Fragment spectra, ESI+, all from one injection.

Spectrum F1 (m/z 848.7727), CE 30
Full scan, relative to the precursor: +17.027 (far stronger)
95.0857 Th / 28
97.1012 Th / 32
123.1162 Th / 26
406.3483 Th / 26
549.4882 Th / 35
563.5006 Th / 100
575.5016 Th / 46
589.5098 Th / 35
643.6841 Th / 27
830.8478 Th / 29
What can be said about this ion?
[M+NH4]+ of TG 50:2, C53H98O6 (rule-based lipid annotation). Only the total of carbons and double bonds is known. Elutes at 1274 s.
Fragment ions: m/z 575.5016 C37H67O4+; m/z 549.4882 C35H65O4+; m/z 123.1162 C9H15+; m/z 97.1012 C7H13+; m/z 95.0857 C7H11+

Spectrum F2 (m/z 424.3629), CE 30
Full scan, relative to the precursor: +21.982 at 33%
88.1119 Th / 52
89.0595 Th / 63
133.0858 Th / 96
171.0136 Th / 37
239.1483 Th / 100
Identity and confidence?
Composition C22H50NO6+; not identified further. Class: Organooxygen compounds. Confidence 0.97. Elutes at 1275 s.
Fragment ions: m/z 239.1483 C10H23O6+

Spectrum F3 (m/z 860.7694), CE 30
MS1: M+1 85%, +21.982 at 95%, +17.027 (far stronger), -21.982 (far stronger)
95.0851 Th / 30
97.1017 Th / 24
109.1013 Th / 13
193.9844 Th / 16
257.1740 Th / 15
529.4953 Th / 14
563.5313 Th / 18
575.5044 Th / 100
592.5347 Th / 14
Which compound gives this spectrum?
Lipid: TG 51:3 (C54H98O6, [M+NH4]+). Elutes at 1276 s.
Fragment ions: m/z 257.1740 C14H25O4+; m/z 109.1013 C8H13+; m/z 97.1017 C7H13+; m/z 95.0851 C7H11+

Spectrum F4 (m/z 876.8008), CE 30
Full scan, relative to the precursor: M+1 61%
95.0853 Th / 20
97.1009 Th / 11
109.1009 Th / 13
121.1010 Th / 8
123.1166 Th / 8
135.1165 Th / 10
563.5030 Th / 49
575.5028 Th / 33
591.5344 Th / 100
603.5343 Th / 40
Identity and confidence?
[M+NH4]+ of TG 52:2, C55H102O6 (rule-based lipid annotation). Only the total of carbons and double bonds is known. Elutes at 1276 s.
Fragment ions: m/z 603.5343 C39H71O4+; m/z 591.5344 C38H71O4+; m/z 575.5028 C37H67O4+; m/z 563.5030 C36H67O4+; m/z 135.1165 C10H15+; m/z 123.1166 C9H15+; m/z 121.1010 C9H13+; m/z 109.1009 C8H13+; m/z 97.1009 C7H13+; m/z 95.0853 C7H11+

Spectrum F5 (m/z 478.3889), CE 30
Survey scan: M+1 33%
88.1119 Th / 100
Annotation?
Composition C29H52NO4+; not identified further. Confidence 0.97. Elutes at 1276 s.
Fragment ions: m/z 88.1119 C5H14N+

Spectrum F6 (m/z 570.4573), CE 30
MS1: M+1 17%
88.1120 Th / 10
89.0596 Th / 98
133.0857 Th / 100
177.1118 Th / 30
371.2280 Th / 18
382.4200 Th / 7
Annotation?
C29H64NO9+; most likely C29H60O9 as [M+NH4]+. No structure assigned. Class: Organooxygen compounds. Confidence 0.95. Elutes at 1276 s.
Ranked candidates for C29H60O9 [M+NH4]+: CCCCCCCCCCCC(C)OCCOCCOCCOCCOCCOCCOCCOCCO, p=0.26; CCCCCCCCCCCCCOCCOCCOCCOCCOCCOCCOCCOCCO, p=0.14; CCCCCCCCCCC(CC)OCCOCCOCCOCCOCCOCCOCCOCCO (in silico), p=0.04; CCCCCCC(CCCCCC)OCCOCCOCCOCCOCCOCCOCCOCCO (in silico), p=0.03; none of these, p=0.53
Fragment ions: m/z 177.1118 C8H17O4+; m/z 133.0857 C6H13O3+; m/z 89.0596 C4H9O2+

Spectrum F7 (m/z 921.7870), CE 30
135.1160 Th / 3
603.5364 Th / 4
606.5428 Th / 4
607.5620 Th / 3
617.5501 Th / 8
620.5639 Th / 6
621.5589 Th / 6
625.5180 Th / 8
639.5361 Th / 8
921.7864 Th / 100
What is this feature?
Ion formula probably C58H106NaO6+. Elutes at 1277 s.
Fragment ions: m/z 921.7864 precursor; m/z 625.5180 C41H69O4+; m/z 621.5589 C43H73O2+; m/z 617.5501 C40H73O4+; m/z 607.5620 C37H76NaO4+; m/z 135.1160 C10H15+

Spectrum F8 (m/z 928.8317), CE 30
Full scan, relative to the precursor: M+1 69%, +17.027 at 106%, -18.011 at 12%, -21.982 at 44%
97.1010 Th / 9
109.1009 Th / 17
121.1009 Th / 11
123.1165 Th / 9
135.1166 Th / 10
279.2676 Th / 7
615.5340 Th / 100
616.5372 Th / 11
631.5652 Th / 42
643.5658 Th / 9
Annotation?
Level 3: TG 56:4 | C59H106O6 | [M+NH4]+. Elutes at 1278 s.
Fragment ions: m/z 643.5658 C42H75O4+; m/z 631.5652 C41H75O4+; m/z 615.5340 C40H71O4+; m/z 279.2676 C19H35O+; m/z 135.1166 C10H15+; m/z 123.1165 C9H15+; m/z 121.1009 C9H13+; m/z 109.1009 C8H13+; m/z 97.1010 C7H13+

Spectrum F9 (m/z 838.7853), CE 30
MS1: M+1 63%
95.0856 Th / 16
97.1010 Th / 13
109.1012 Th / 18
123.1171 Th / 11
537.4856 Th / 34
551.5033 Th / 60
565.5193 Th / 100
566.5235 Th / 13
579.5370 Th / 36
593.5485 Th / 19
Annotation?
[M+NH4]+ of TG 49:0, C52H100O6 (rule-based lipid annotation). Elutes at 1278 s.
Fragment ions: m/z 593.5485 C38H73O4+; m/z 565.5193 C36H69O4+; m/z 551.5033 C35H67O4+; m/z 537.4856 C34H65O4+; m/z 123.1171 C9H15+; m/z 109.1012 C8H13+; m/z 97.1010 C7H13+; m/z 95.0856 C7H11+

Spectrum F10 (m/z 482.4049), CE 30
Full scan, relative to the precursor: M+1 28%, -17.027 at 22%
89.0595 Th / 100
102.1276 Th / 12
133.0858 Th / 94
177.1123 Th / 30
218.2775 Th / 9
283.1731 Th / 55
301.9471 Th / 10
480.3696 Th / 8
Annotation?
C25H56NO7+; most likely C25H52O7 as [M+NH4]+. No structure assigned. Class: Organooxygen compounds. Confidence 0.93. Elutes at 1278 s.
Ranked candidates for C25H52O7 [M+NH4]+: CCCCCCCCCCCCCOCCOCCOCCOCCOCCOCCO, p=0.28; CCCCCCCCCCCC(C)OCCOCCOCCOCCOCCOCCO (in silico), p=0.06; none of these, p=0.66

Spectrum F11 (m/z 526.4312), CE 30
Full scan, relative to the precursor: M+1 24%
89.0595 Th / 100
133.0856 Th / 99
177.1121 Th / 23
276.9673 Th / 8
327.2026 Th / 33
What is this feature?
C27H60NO8+; most likely C27H56O8 as [M+NH4]+. No structure assigned. Class: Organooxygen compounds. Confidence 0.98. Elutes at 1278 s.
Ranked candidates for C27H56O8 [M+NH4]+: CCCCCCCCCCCCCOCCOCCOCCOCCOCCOCCOCCO, p=0.19; CCCCCCCCCCCC(C)OCCOCCOCCOCCOCCOCCOCCO (in silico), p=0.10; none of these, p=0.71

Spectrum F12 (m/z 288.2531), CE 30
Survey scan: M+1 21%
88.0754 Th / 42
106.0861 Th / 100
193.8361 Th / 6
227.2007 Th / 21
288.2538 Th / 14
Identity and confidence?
[M+H]+ of C16H33NO3: Lauryl diethanolamide, CCCCCCCCCCCC(=O)N(CCO)CCO, or an isomer much like it. Class: Fatty Acyls. Confidence 0.99. Elutes at 1278 s.
Ranked candidates for C16H33NO3 [M+H]+: Lauryl diethanolamide, CCCCCCCCCCCC(=O)N(CCO)CCO, p=0.16; none of these, p=0.84
Fragment ions: m/z 288.2538 precursor; m/z 227.2007 C14H27O2+; m/z 106.0861 C4H12NO2+; m/z 88.0754 C4H10NO+

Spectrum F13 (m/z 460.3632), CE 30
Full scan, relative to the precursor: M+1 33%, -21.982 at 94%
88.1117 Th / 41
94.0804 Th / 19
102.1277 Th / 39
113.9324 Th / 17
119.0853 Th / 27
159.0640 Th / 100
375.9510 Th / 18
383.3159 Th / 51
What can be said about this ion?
Composition C25H50NO6+; not identified further. Confidence 0.96. Elutes at 1278 s.
Fragment ions: m/z 383.3159 C23H43O4+; m/z 159.0640 C7H11O4+; m/z 119.0853 C9H11+

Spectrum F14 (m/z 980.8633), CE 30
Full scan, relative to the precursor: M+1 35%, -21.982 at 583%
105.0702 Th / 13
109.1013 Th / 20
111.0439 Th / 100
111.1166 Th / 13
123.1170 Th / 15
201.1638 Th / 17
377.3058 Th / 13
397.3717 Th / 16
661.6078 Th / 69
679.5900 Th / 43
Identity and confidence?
Composition C63H114NO6+; not identified further. Class: Glycerolipids. Confidence 0.99. Elutes at 1279 s.
Fragment ions: m/z 679.5900 C45H77NO3+•; m/z 201.1638 C15H21+; m/z 123.1170 C9H15+; m/z 111.1166 C8H15+; m/z 111.0439 C6H7O2+; m/z 109.1013 C8H13+; m/z 105.0702 C8H9+

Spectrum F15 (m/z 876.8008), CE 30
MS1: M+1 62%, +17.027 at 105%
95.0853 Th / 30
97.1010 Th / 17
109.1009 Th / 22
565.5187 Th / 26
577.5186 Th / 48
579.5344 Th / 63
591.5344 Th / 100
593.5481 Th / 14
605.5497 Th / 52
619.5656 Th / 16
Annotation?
Ion formula probably C55H106NO6+. Elutes at 1279 s.
Fragment ions: m/z 619.5656 C40H75O4+; m/z 605.5497 C39H73O4+; m/z 593.5481 C38H73O4+; m/z 591.5344 C38H71O4+; m/z 579.5344 C37H71O4+; m/z 577.5186 C37H69O4+; m/z 565.5187 C36H69O4+; m/z 109.1009 C8H13+; m/z 97.1010 C7H13+; m/z 95.0853 C7H11+

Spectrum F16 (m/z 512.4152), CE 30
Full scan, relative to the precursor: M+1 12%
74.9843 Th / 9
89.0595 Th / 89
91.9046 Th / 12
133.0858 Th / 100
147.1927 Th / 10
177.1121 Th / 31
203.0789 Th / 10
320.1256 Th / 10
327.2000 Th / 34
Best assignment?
C26H58NO8+; most likely C26H54O8 as [M+NH4]+. No structure assigned. Class: Organooxygen compounds. Confidence 0.95. Elutes at 1280 s.
Ranked candidates for C26H54O8 [M+NH4]+: Dodecylheptaglycol, CCCCCCCCCCCCOCCOCCOCCOCCOCCOCCOCCO, p=0.30; CCCCCCCCCCC(C)OCCOCCOCCOCCOCCOCCOCCO (in silico), p=0.05; none of these, p=0.65
Fragment ions: m/z 327.2000 C14H31O8+; m/z 177.1121 C8H17O4+; m/z 133.0858 C6H13O3+; m/z 89.0595 C4H9O2+

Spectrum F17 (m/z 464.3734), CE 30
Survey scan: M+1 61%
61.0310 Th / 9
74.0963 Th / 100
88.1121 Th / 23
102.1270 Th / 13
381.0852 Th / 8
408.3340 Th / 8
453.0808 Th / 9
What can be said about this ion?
Composition C28H50NO4+; not identified further. Confidence 0.98. Elutes at 1280 s.
Fragment ions: m/z 102.1270 C6H16N+; m/z 88.1121 C5H14N+; m/z 74.0963 C4H12N+

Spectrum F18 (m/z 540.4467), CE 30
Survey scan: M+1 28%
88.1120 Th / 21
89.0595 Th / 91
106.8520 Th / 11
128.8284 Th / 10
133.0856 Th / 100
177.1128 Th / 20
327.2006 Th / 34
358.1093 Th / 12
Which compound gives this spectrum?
Composition C28H62NO8+; not identified further. Class: Organooxygen compounds. Confidence 0.98. Elutes at 1280 s.
Fragment ions: m/z 327.2006 C14H31O8+

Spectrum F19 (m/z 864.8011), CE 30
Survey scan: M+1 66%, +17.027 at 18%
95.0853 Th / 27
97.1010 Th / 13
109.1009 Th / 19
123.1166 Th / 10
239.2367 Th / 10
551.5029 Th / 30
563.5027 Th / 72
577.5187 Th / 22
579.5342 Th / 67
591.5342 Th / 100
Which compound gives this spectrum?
triacylglycerol; TG 51:1; C54H102O6; [M+NH4]+. Sum composition; the individual chains are not resolved. Elutes at 1281 s.
Fragment ions: m/z 591.5342 C38H71O4+; m/z 579.5342 C37H71O4+; m/z 577.5187 C37H69O4+; m/z 563.5027 C36H67O4+; m/z 551.5029 C35H67O4+; m/z 239.2367 C16H31O+; m/z 123.1166 C9H15+; m/z 109.1009 C8H13+; m/z 97.1010 C7H13+; m/z 95.0853 C7H11+

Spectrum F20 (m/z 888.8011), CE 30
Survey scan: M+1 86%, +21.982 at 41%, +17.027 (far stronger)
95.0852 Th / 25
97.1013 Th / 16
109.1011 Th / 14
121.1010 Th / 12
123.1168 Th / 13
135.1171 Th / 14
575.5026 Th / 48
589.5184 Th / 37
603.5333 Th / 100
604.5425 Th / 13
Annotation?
Level 3: TG 53:3 | C56H102O6 | [M+NH4]+. Elutes at 1281 s.
Fragment ions: m/z 604.5425 C39H72O4+•; m/z 603.5333 C39H71O4+; m/z 589.5184 C38H69O4+; m/z 575.5026 C37H67O4+; m/z 135.1171 C10H15+; m/z 123.1168 C9H15+; m/z 121.1010 C9H13+; m/z 109.1011 C8H13+; m/z 97.1013 C7H13+; m/z 95.0852 C7H11+

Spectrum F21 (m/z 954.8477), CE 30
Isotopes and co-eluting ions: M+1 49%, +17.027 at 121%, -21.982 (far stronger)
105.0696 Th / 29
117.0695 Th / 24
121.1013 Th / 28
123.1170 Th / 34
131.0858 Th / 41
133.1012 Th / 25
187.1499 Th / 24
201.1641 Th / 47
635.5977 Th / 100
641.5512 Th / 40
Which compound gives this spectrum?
C61H112NO6+; most likely C61H108O6 as [M+NH4]+. No structure assigned. Class: Glycerolipids. Confidence 1.00. Elutes at 1281 s.
Fragment ions: m/z 635.5977 C41H79O4+; m/z 201.1641 C15H21+; m/z 133.1012 C10H13+; m/z 131.0858 C10H11+; m/z 123.1170 C9H15+; m/z 121.1013 C9H13+; m/z 117.0695 C9H9+; m/z 105.0696 C8H9+

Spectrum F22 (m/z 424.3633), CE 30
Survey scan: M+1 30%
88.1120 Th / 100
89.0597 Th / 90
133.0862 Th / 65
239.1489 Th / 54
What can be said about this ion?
Composition C22H50NO6+; not identified further. Class: Organooxygen compounds. Confidence 0.98. Elutes at 1282 s.
Fragment ions: m/z 239.1489 C10H23O6+

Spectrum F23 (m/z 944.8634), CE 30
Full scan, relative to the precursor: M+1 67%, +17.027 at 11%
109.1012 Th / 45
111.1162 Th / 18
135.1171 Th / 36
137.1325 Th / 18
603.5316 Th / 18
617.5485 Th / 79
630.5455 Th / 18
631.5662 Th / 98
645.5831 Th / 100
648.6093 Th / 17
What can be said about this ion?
Lipid: TG 57:3 (C60H110O6, [M+NH4]+). Only the total of carbons and double bonds is known. Elutes at 1282 s.
Fragment ions: m/z 631.5662 C41H75O4+; m/z 630.5455 C40H72NO4+; m/z 617.5485 C40H73O4+; m/z 137.1325 C10H17+; m/z 135.1171 C10H15+; m/z 111.1162 C8H15+; m/z 109.1012 C8H13+

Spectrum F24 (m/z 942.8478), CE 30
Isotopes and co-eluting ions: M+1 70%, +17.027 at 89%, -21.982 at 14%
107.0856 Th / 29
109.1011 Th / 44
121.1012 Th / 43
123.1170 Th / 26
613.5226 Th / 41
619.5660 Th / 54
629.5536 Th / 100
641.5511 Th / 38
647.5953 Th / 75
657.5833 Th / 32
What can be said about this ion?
Lipid: TG 57:4 (C60H108O6, [M+NH4]+). Only the total of carbons and double bonds is known. Elutes at 1282 s.
Fragment ions: m/z 647.5953 C42H79O4+; m/z 641.5511 C42H73O4+; m/z 619.5660 C40H75O4+; m/z 123.1170 C9H15+; m/z 121.1012 C9H13+; m/z 109.1011 C8H13+; m/z 107.0856 C8H11+

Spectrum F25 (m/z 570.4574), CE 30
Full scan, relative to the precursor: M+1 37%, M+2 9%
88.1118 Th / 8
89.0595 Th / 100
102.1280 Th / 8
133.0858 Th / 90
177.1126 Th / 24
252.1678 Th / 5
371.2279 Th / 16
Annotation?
C29H64NO9+; most likely C29H60O9 as [M+NH4]+. No structure assigned. Confidence 0.95. Elutes at 1283 s.
Ranked candidates for C29H60O9 [M+NH4]+: CCCCCCCCCCCC(C)OCCOCCOCCOCCOCCOCCOCCOCCO, p=0.26; CCCCCCCCCCCCCOCCOCCOCCOCCOCCOCCOCCOCCO, p=0.14; CCCCCCCCCCC(CC)OCCOCCOCCOCCOCCOCCOCCOCCO (in silico), p=0.04; CCCCCCC(CCCCCC)OCCOCCOCCOCCOCCOCCOCCOCCO (in silico), p=0.03; none of these, p=0.53
Fragment ions: m/z 371.2279 C16H35O9+; m/z 177.1126 C8H17O4+; m/z 133.0858 C6H13O3+; m/z 89.0595 C4H9O2+

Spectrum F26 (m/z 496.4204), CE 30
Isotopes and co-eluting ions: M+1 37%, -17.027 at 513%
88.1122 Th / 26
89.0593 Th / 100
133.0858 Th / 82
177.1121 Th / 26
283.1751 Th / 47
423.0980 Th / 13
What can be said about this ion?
Composition C26H58NO7+; not identified further. Class: Organooxygen compounds. Confidence 0.92. Elutes at 1283 s.
Fragment ions: m/z 283.1751 C12H27O7+

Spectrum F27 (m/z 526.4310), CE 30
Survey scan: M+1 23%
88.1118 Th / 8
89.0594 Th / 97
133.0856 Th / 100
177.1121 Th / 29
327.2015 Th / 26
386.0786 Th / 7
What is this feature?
C27H60NO8+; most likely C27H56O8 as [M+NH4]+. No structure assigned. Class: Organooxygen compounds. Confidence 0.98. Elutes at 1284 s.
Ranked candidates for C27H56O8 [M+NH4]+: CCCCCCCCCCCCCOCCOCCOCCOCCOCCOCCOCCO, p=0.19; CCCCCCCCCCCC(C)OCCOCCOCCOCCOCCOCCOCCO (in silico), p=0.10; none of these, p=0.71
Fragment ions: m/z 327.2015 C14H31O8+

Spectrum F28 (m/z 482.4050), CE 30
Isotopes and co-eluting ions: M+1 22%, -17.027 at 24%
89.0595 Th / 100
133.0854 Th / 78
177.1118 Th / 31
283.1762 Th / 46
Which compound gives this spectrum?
C25H56NO7+; most likely C25H52O7 as [M+NH4]+. No structure assigned. Class: Organooxygen compounds. Confidence 0.93. Elutes at 1284 s.
Ranked candidates for C25H52O7 [M+NH4]+: CCCCCCCCCCCCCOCCOCCOCCOCCOCCOCCO, p=0.28; CCCCCCCCCCCC(C)OCCOCCOCCOCCOCCOCCO (in silico), p=0.06; none of these, p=0.66

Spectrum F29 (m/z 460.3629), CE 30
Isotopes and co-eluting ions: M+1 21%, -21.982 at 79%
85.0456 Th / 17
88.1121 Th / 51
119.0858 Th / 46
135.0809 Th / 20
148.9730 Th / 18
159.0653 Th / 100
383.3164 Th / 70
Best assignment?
Composition C25H50NO6+; not identified further. Class: Glycerolipids. Confidence 0.99. Elutes at 1284 s.
Fragment ions: m/z 159.0653 C7H11O4+; m/z 135.0809 C9H11O+; m/z 119.0858 C9H11+

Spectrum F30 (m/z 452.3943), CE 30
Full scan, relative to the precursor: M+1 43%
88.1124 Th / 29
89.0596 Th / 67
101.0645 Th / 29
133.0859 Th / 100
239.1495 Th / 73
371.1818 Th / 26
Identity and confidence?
Composition C24H54NO6+; not identified further. Class: Organooxygen compounds. Confidence 0.99. Elutes at 1284 s.

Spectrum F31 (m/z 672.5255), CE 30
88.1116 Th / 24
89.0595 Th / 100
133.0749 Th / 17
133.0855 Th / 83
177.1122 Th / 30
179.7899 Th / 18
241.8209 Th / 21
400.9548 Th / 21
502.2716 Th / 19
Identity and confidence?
Composition C34H74NO11+; not identified further. Class: Organooxygen compounds. Confidence 0.99. Elutes at 1285 s.
Fragment ions: m/z 177.1122 C8H17O4+; m/z 133.0855 C6H13O3+; m/z 89.0595 C4H9O2+

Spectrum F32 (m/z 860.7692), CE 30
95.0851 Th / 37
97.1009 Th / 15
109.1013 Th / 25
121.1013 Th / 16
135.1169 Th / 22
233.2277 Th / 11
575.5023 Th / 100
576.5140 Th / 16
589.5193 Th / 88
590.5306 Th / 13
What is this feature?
C54H102NO6+; most likely C54H98O6 as [M+NH4]+. No structure assigned. Class: Glycerolipids. Confidence 0.91. Elutes at 1285 s.
Fragment ions: m/z 589.5193 C38H69O4+; m/z 575.5023 C37H67O4+; m/z 135.1169 C10H15+; m/z 121.1013 C9H13+; m/z 109.1013 C8H13+; m/z 97.1009 C7H13+; m/z 95.0851 C7H11+

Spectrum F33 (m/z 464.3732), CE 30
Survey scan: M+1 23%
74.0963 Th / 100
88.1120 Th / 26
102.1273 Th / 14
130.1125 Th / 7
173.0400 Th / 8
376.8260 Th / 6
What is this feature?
Composition C28H50NO4+; not identified further. Confidence 0.98. Elutes at 1286 s.
Fragment ions: m/z 102.1273 C6H16N+; m/z 88.1120 C5H14N+; m/z 74.0963 C4H12N+

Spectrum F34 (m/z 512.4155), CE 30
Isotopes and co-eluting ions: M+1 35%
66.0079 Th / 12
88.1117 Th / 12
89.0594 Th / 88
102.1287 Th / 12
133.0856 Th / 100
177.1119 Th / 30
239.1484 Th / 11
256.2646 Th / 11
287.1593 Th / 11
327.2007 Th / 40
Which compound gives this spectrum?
C26H58NO8+; most likely C26H54O8 as [M+NH4]+. No structure assigned. Class: Organooxygen compounds. Confidence 0.93. Elutes at 1286 s.
Ranked candidates for C26H54O8 [M+NH4]+: Dodecylheptaglycol, CCCCCCCCCCCCOCCOCCOCCOCCOCCOCCOCCO, p=0.30; CCCCCCCCCCC(C)OCCOCCOCCOCCOCCOCCOCCO (in silico), p=0.05; none of these, p=0.65
Fragment ions: m/z 327.2007 C14H31O8+; m/z 239.1484 C10H23O6+; m/z 177.1119 C8H17O4+; m/z 133.0856 C6H13O3+; m/z 89.0594 C4H9O2+

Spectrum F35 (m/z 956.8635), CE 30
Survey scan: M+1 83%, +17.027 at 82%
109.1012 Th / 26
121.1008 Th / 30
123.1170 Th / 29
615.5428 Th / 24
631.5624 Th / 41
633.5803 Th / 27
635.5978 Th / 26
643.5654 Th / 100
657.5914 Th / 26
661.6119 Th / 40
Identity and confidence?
Composition C61H114NO6+; not identified further. Confidence 1.00. Elutes at 1287 s.
Fragment ions: m/z 661.6119 C43H81O4+; m/z 643.5654 C42H75O4+; m/z 635.5978 C41H79O4+; m/z 633.5803 C41H77O4+; m/z 123.1170 C9H15+; m/z 121.1008 C9H13+; m/z 109.1012 C8H13+

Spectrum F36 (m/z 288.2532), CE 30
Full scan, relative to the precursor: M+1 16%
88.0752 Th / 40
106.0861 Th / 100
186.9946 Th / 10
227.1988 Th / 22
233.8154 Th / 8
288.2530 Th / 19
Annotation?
[M+H]+ of C16H33NO3: Lauryl diethanolamide, CCCCCCCCCCCC(=O)N(CCO)CCO, or an isomer much like it. Confidence 0.99. Elutes at 1287 s.
Ranked candidates for C16H33NO3 [M+H]+: Lauryl diethanolamide, CCCCCCCCCCCC(=O)N(CCO)CCO, p=0.16; none of these, p=0.84
Fragment ions: m/z 288.2530 precursor; m/z 106.0861 C4H12NO2+; m/z 88.0752 C4H10NO+

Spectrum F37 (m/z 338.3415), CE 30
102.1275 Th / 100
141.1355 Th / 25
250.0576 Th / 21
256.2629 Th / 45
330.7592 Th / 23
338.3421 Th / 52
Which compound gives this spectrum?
Composition C22H44NO+; not identified further. Confidence 0.94. Elutes at 1288 s.
Ranked candidates for C22H43NO [M+H]+: N-cyclohexylhexadecanamide, CCCCCCCCCCCCCCCC(=O)NC1CCCCC1, p=0.09; none of these, p=0.91
Fragment ions: m/z 338.3421 precursor; m/z 256.2629 C16H34NO+; m/z 102.1275 C6H16N+

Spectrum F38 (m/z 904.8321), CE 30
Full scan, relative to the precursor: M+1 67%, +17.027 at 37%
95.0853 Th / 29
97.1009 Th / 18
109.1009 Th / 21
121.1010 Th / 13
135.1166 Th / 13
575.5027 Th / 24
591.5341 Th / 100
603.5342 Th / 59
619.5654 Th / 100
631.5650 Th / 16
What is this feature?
Level 3: TG 54:2 | C57H106O6 | [M+NH4]+. Only the total of carbons and double bonds is known. Elutes at 1288 s.
Fragment ions: m/z 631.5650 C41H75O4+; m/z 619.5654 C40H75O4+; m/z 603.5342 C39H71O4+; m/z 591.5341 C38H71O4+; m/z 575.5027 C37H67O4+; m/z 135.1166 C10H15+; m/z 121.1010 C9H13+; m/z 109.1009 C8H13+; m/z 97.1009 C7H13+; m/z 95.0853 C7H11+

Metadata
Organism: Caenorhabditis elegans
Instrument: Thermo Orbitrap ID-X Tribrid
Medium: NGM plates with OP50, 51 mM NaCl
Genotype: osm-8(dr170) mutant
Material: whole worms (day 1 adults)
Method: positive mode lipidomics, C18
Time: day 1 adult
Sample: sample source: C.Elegans tissue
Dataset: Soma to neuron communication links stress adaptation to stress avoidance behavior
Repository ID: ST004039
